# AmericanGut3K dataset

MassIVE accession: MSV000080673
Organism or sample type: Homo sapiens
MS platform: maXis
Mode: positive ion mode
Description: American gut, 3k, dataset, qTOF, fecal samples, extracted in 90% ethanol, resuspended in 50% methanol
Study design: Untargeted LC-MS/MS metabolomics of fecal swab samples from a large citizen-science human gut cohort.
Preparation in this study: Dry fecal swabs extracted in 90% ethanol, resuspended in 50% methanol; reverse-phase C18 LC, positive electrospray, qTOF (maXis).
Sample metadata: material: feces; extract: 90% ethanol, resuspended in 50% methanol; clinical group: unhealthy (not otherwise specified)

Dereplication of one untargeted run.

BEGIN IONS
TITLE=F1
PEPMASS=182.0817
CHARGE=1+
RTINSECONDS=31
97.9693 6
113.9627 5
119.0498 20 C8H7O+ loss of CH5NO2
119.0768 4
123.0445 22 C7H7O2+ loss of C2H5NO
131.9770 5
136.0760 100 C8H10NO+ loss of CH2O2
137.0798 7
147.0440 10 C9H7O2+ loss of H2O + NH3
165.0544 52 C9H9O3+ loss of NH3
182.0823 31 C9H12NO3+ precursor
END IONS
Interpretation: [M+H]+ of Tyrosine (C9H11NO3); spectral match. O=C(O)C(N)Cc1ccc(O)cc1

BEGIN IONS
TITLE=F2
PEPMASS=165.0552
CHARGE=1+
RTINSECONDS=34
89.0555 9
95.0471 8
103.0394 27
107.0725 9
116.0585 9
119.0472 9
119.0699 18
123.0441 100 C7H7O2+ loss of C2H2O
125.9854 11
136.9500 12
137.0663 15
138.9567 8
142.1057 11
143.0035 14
146.9325 7
147.0122 9
147.0443 26 C9H7O2+ loss of H2O
148.0863 7
149.0780 6
165.0539 52 C9H9O3+ precursor
END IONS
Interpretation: Ion formula C9H9O3+; adduct and structure open. Estimated probability 0.92.

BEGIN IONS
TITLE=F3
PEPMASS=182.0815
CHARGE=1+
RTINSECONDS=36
91.0541 4 C7H7+ loss of C2H5NO3
97.9695 4
119.0497 11 C8H7O+ loss of CH5NO2
121.0650 3 C8H9O+ loss of CH3NO2
123.0437 25 C7H7O2+ loss of C2H5NO
136.0759 100 C8H10NO+ loss of CH2O2
137.0791 6
141.9597 4
147.0445 8 C9H7O2+ loss of H2O + NH3
165.0542 79 C9H9O3+ loss of NH3
166.0598 6
182.0808 62 C9H12NO3+ precursor
END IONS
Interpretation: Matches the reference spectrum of Tyrosine. Formula C9H11NO3, ion [M+H]+, structure NC(Cc1ccc(O)cc1)C(=O)O.

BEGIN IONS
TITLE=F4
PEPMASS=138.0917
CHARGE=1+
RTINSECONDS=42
100.9432 4
115.9812 3
121.0646 100 C8H9O+ loss of NH3
125.9616 5
138.0907 26 C8H12NO+ precursor
END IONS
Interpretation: Ion formula C8H12NO+; adduct and structure open. Estimated probability 1.00.

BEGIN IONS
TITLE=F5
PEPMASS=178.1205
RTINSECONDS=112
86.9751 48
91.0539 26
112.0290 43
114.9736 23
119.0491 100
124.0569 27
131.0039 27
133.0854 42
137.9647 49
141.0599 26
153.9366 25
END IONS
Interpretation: Unassigned.

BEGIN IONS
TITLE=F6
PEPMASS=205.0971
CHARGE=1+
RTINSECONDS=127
115.0543 6 C9H7+ loss of C2H6N2O2
117.0571 5
118.0647 7 C8H8N+ loss of C3H5NO2
132.0821 9
142.0651 4 C10H8N+ loss of CH5NO2
143.0767 4
144.0777 10
146.0600 36 C9H8NO+ loss of C2H5NO
147.0670 6
159.0898 8
170.0618 8
188.0699 100
189.0731 7
205.0958 11 C11H13N2O2+ precursor
END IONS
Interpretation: Neutral formula C11H12N2O2 ([M+H]+); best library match Tryptophan, SMILES NC(Cc1c[nH]c2ccccc12)C(=O)O. Could also be O=C(O)CNCc1c[nH]c2ccccc12.

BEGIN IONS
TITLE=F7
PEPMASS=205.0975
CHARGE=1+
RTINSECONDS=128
115.0521 3
118.0658 9 C8H8N+ loss of C3H5NO2
132.0807 4 C9H10N+ loss of C2H3NO2
143.0731 6
144.0814 12 C10H10N+ loss of CH3NO2
146.0602 30 C9H8NO+ loss of C2H5NO
159.0920 15 C10H11N2+ loss of CH2O2
188.0713 100 C11H10NO2+ loss of NH3
189.0731 8
205.0967 13 C11H13N2O2+ precursor
END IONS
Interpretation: C11H12N2O2, seen as [M+H]+. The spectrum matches Tryptophan, NC(Cc1c[nH]c2ccccc12)C(=O)O (MSI level 2). Ambiguous: O=C(O)CNCc1c[nH]c2ccccc12 fits too. Class: Indoles and derivatives.

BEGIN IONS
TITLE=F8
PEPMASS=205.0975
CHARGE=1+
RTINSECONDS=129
118.0660 10 C8H8N+ loss of C3H5NO2
132.0802 5 C9H10N+ loss of C2H3NO2
142.0668 4
144.0821 11
146.0602 32 C9H8NO+ loss of C2H5NO
147.0640 4
159.0923 11 C10H11N2+ loss of CH2O2
170.0596 5 C11H8NO+ loss of H2O + NH3
188.0711 100 C11H10NO2+ loss of NH3
189.0739 9
205.0979 12 C11H13N2O2+ precursor
END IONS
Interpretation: [M+H]+, C11H12N2O2, C(c1c[nH]c2ccccc12)C(N)C(=O)O, Tryptophan [level 2] The spectrum does not separate it from O=C(O)CNCc1c[nH]c2ccccc12. Compound class: Indoles and derivatives.

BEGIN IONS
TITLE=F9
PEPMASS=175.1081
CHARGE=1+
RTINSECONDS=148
86.0968 60 C5H12N+ loss of C2H3NO3
129.1033 14 C6H13N2O+ loss of CH2O2
132.1023 100 C6H14NO2+ loss of HNCO
133.1040 8
157.0966 4 C7H13N2O2+ loss of H2O
175.1065 10 C7H15N2O3+ precursor
END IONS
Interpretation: C7H15N2O3+; most likely C7H14N2O3 as [M+H]+. No structure assigned. Estimated probability 0.99.
Chance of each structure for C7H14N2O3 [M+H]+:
- 0.43 CC(C)CC(NC(N)=O)C(=O)O
- 0.09 2-(carbamoylamino)-3-methylpentanoic acid, CCC(C)C(NC(N)=O)C(=O)O
- 0.48 none of these

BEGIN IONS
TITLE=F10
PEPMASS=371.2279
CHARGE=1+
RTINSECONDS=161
89.0601 87 C4H9O2+
90.0640 4
133.0862 98
134.0897 6
177.1125 48
178.1160 5
221.1382 10 C10H21O5+ loss of C6H14O4
239.1521 3
265.1626 4
283.1741 7
327.2009 9 C14H31O8+ loss of C2H4O
371.2281 100 C16H35O9+ precursor
END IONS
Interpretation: Ion formula C16H35O9+; adduct and structure open. Estimated probability 0.99.

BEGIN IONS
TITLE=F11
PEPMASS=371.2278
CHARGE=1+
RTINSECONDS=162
89.0599 85 C4H9O2+
90.0636 3
133.0861 99
134.0893 7
177.1123 50
178.1144 5
221.1395 12 C10H21O5+ loss of C6H14O4
239.1493 4 C10H23O6+ loss of C6H12O3
265.1664 5
283.1748 8 C12H27O7+ loss of C4H8O2
327.2024 8 C14H31O8+ loss of C2H4O
371.2277 100 C16H35O9+ precursor
END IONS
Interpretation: Ion formula C16H35O9+; adduct and structure open. Likely class: Organooxygen compounds. Estimated probability 0.99.

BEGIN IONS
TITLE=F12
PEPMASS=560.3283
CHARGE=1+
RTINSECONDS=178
87.0444 8 C4H7O2+
89.0603 8 C4H9O2+
99.0443 5 C5H7O2+
133.0863 19
155.0707 7 C8H11O3+
177.1120 4
305.1573 3
543.3013 100 C24H47O13+ loss of NH3
544.3040 30
545.3093 6
560.3289 74 C24H50NO13+ precursor
END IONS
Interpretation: C24H50NO13+; most likely C24H46O13 as [M+NH4]+. No structure assigned. Estimated probability 0.94.

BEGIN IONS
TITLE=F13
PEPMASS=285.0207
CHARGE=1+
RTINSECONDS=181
92.0497 12 C6H6N+ loss of C4H4ClN3O2S
108.0452 20 C6H6NO+ loss of C4H4ClN3OS
130.0165 6 C4H5ClN3+ loss of C6H5NO2S
156.0116 100 C6H6NO2S+ loss of C4H4ClN3
157.0140 7
285.0213 64 C10H10ClN4O2S+ precursor
END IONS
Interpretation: Level 2: Sulfachloropyridazine | C10H9ClN4O2S | [M+H]+ | Nc1ccc(S(=O)(=O)Nc2ccc(Cl)nn2)cc1 Alternative with the same formula: Sulfaclozine (Nc1ccc(S(=O)(=O)Nc2cncc(Cl)n2)cc1). Compound class: Benzenoids > Benzene and substituted derivatives.

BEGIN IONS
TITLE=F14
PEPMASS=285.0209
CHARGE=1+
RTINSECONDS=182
92.0503 9 C6H6N+ loss of C4H4ClN3O2S
108.0454 12 C6H6NO+ loss of C4H4ClN3OS
130.0189 3
156.0114 100 C6H6NO2S+ loss of C4H4ClN3
157.0150 6
158.0098 5
285.0198 58 C10H10ClN4O2S+ precursor
END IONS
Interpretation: C10H9ClN4O2S, seen as [M+H]+; assigned to Sulfachloropyridazine, Nc1ccc(S(=O)(=O)Nc2ccc(Cl)nn2)cc1. Likely class: Benzene and substituted derivatives. Estimated probability 0.91.
Chance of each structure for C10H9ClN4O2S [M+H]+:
- 0.91 Sulfachloropyridazine, Nc1ccc(S(=O)(=O)Nc2ccc(Cl)nn2)cc1
- 0.04 Sulfaclozine, Nc1ccc(S(=O)(=O)Nc2cncc(Cl)n2)cc1
- 0.05 none of these

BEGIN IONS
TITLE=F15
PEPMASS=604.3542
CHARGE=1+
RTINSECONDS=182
87.0447 10 C4H7O2+
89.0603 22 C4H9O2+
99.0449 7 C5H7O2+
111.0440 6 C6H7O2+
129.0531 5
131.0721 4
132.0753 3
133.0854 42
155.0697 12 C8H11O3+
173.0814 4 C8H13O4+
177.1131 12
221.1372 4
287.1483 3
305.1578 6
587.3267 78 C26H51O14+ loss of NH3
588.3309 30
589.3359 6
604.3527 100 C26H54NO14+ precursor
END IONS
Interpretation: C26H54NO14+; most likely C26H50O14 as [M+NH4]+. No structure assigned. Estimated probability 0.95.

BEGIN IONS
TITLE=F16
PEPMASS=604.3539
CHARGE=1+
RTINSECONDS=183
87.0440 5 C4H7O2+
89.0599 13 C4H9O2+
99.0447 3
111.0445 2
133.0871 13
155.0706 4 C8H11O3+
177.1127 4
587.3270 77 C26H51O14+ loss of NH3
588.3321 22
589.3391 4
604.3541 100 C26H54NO14+ precursor
END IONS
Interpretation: C26H54NO14+; most likely C26H50O14 as [M+NH4]+. No structure assigned. Estimated probability 0.95.

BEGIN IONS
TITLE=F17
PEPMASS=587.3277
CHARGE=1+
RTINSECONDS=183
87.0450 6 C4H7O2+
89.0607 17 C4H9O2+
90.0658 3
99.0441 4 C5H7O2+
111.0441 5 C6H7O2+
125.0634 3
129.0567 3
133.0863 20
155.0714 7 C8H11O3+
173.0828 3
177.1110 10
195.1229 3 C8H19O5+
221.1420 3
261.1309 2
283.1783 2
287.1459 2
305.1569 8
349.1854 6 C16H29O8+
437.2373 2 C20H37O10+ loss of C6H14O4
543.3065 3
585.2880 6
587.3273 100 C26H51O14+ precursor
END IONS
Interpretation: Ion formula C26H51O14+; adduct and structure open. Another ion of the same compound would help confirm this. Estimated probability 0.93.

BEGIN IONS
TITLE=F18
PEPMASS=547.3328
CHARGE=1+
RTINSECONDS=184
87.0446 5 C4H7O2+
89.0601 57 C4H9O2+
131.0698 4 C6H11O3+
133.0860 77
134.0900 4
175.0957 5
177.1123 46
178.1157 4
221.1389 14 C10H21O5+
265.1646 9 C12H25O6+
283.1758 3 C12H27O7+
309.1914 7 C14H29O7+
327.2026 4 C14H31O8+
353.2164 5 C16H33O8+ loss of C8H18O5
371.2266 2
397.2431 4 C18H37O9+ loss of C6H14O4
415.2539 3
459.2793 4 C20H43O11+ loss of C4H8O2
503.3067 6 C22H47O12+ loss of C2H4O
547.3326 100 C24H51O13+ precursor
END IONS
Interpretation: Ion formula C24H51O13+; adduct and structure open. Likely class: Organooxygen compounds. Estimated probability 0.99.

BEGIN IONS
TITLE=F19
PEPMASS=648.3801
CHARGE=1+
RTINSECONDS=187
87.0436 5 C4H7O2+
89.0595 13 C4H9O2+
99.0441 3 C5H7O2+
111.0442 2 C6H7O2+
131.0717 2
133.0865 14
155.0708 7 C8H11O3+
175.0963 2
177.1128 4
221.1375 2
239.1490 2
305.1617 2
631.3538 50 C28H55O15+ loss of NH3
632.3580 17
633.3590 5
648.3810 100 C28H58NO15+ precursor
END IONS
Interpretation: C28H58NO15+; most likely C28H54O15 as [M+NH4]+. No structure assigned. Estimated probability 0.94.
Chance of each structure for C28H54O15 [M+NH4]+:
- 0.08 OCCOCCOCCOCCOCCOCCOC1COC2C(OCCOCCOCCOCCOCCO)COC12 (in silico)
- 0.05 O=C(O)CCCCC(=O)OCCOCCOCCOCCOCCOCCOCCOCCOCCOCCOCCO
- 0.87 none of these

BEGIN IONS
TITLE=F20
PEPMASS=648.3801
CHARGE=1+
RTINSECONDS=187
87.0445 5 C4H7O2+
89.0598 12 C4H9O2+
99.0443 2 C5H7O2+
111.0449 2 C6H7O2+
133.0858 14
155.0707 4 C8H11O3+
177.1129 5
287.1478 2
335.1560 2
631.3544 51 C28H55O15+ loss of NH3
632.3582 17
633.3646 4
648.3788 100 C28H58NO15+ precursor
END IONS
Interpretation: C28H58NO15+; most likely C28H54O15 as [M+NH4]+. No structure assigned. Estimated probability 0.94.
Chance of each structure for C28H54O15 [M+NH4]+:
- 0.08 OCCOCCOCCOCCOCCOCCOC1COC2C(OCCOCCOCCOCCOCCO)COC12 (in silico)
- 0.05 O=C(O)CCCCC(=O)OCCOCCOCCOCCOCCOCCOCCOCCOCCOCCOCCO
- 0.87 none of these

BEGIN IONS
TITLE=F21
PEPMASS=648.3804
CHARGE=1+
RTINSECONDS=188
83.0509 3
87.0441 10 C4H7O2+
89.0598 21 C4H9O2+
99.0442 6 C5H7O2+
103.0379 2
111.0436 3 C6H7O2+
131.0731 5
133.0862 25
147.0724 2
155.0697 12 C8H11O3+
177.1119 7
178.1183 4
199.0977 4 C10H15O4+
217.1031 2
305.1610 4 C14H25O7+
587.3252 4
591.3574 8 C26H55O14+ loss of C2H3NO
631.3544 56 C28H55O15+ loss of NH3
632.3570 12
633.3611 3
645.3379 4
648.3806 100 C28H58NO15+ precursor
END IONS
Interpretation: C28H58NO15+; most likely C28H54O15 as [M+NH4]+. No structure assigned. Estimated probability 0.90.
Chance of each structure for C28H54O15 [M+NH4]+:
- 0.08 OCCOCCOCCOCCOCCOCCOC1COC2C(OCCOCCOCCOCCOCCO)COC12 (in silico)
- 0.05 O=C(O)CCCCC(=O)OCCOCCOCCOCCOCCOCCOCCOCCOCCOCCOCCO
- 0.87 none of these

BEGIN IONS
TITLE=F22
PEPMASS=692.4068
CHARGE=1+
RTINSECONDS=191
87.0438 2 C4H7O2+
89.0602 9 C4H9O2+
99.0446 1
111.0440 2 C6H7O2+
125.0597 1
131.0711 1
133.0867 14
155.0710 4 C8H11O3+
173.0818 1
175.0963 1
177.1137 6
199.0946 2
221.1404 1
393.2076 1
675.3793 34 C30H59O16+ loss of NH3
676.3825 12
677.3842 2
692.4063 100 C30H62NO16+ precursor
END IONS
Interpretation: C30H62NO16+; most likely C30H58O16 as [M+NH4]+. No structure assigned. Estimated probability 0.92.
Chance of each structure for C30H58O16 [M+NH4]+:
- 0.08 OCCOCCOCCOCCOCCOCCOC1COC2C(OCCOCCOCCOCCOCCOCCO)COC12 (in silico)
- 0.04 O=C(O)CCCCC(=O)OCCOCCOCCOCCOCCOCCOCCOCCOCCOCCOCCOCCO
- 0.03 O=C(CCCCC(=O)OCCOCCOCCOCCOCCOCCO)OCCOCCOCCOCCOCCOCCO (in silico)
- 0.85 none of these

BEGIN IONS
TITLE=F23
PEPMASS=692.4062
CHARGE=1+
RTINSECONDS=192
83.0499 1 C5H7O+
87.0431 3
89.0601 10 C4H9O2+
99.0452 2 C5H7O2+
111.0432 1
125.0587 2
131.0703 1
133.0862 14
137.0605 2 C8H9O2+
145.0876 1
155.0697 4 C8H11O3+
173.0812 3 C8H13O4+
177.1124 4
199.0976 1 C10H15O4+
219.1248 1
305.1616 1
309.1903 1
635.3809 2
675.3805 31 C30H59O16+ loss of NH3
676.3816 12
677.3854 3
692.4061 100 C30H62NO16+ precursor
END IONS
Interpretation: C30H62NO16+; most likely C30H58O16 as [M+NH4]+. No structure assigned. Estimated probability 0.91.
Chance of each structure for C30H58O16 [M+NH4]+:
- 0.08 OCCOCCOCCOCCOCCOCCOC1COC2C(OCCOCCOCCOCCOCCOCCO)COC12 (in silico)
- 0.04 O=C(O)CCCCC(=O)OCCOCCOCCOCCOCCOCCOCCOCCOCCOCCOCCOCCO
- 0.03 O=C(CCCCC(=O)OCCOCCOCCOCCOCCOCCO)OCCOCCOCCOCCOCCOCCO (in silico)
- 0.85 none of these

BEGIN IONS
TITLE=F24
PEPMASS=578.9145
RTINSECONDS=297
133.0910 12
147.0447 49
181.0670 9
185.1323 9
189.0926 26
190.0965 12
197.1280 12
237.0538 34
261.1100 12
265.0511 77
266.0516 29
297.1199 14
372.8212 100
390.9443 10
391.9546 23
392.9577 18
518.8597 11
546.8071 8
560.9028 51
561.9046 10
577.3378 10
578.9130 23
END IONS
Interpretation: Unknown.

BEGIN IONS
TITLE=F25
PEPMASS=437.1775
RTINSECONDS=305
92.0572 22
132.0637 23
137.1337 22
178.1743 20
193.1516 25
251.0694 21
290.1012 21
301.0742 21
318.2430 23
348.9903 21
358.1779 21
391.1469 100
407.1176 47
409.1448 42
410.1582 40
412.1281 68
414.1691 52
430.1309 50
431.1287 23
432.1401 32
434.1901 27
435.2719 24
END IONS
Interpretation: Unassigned.
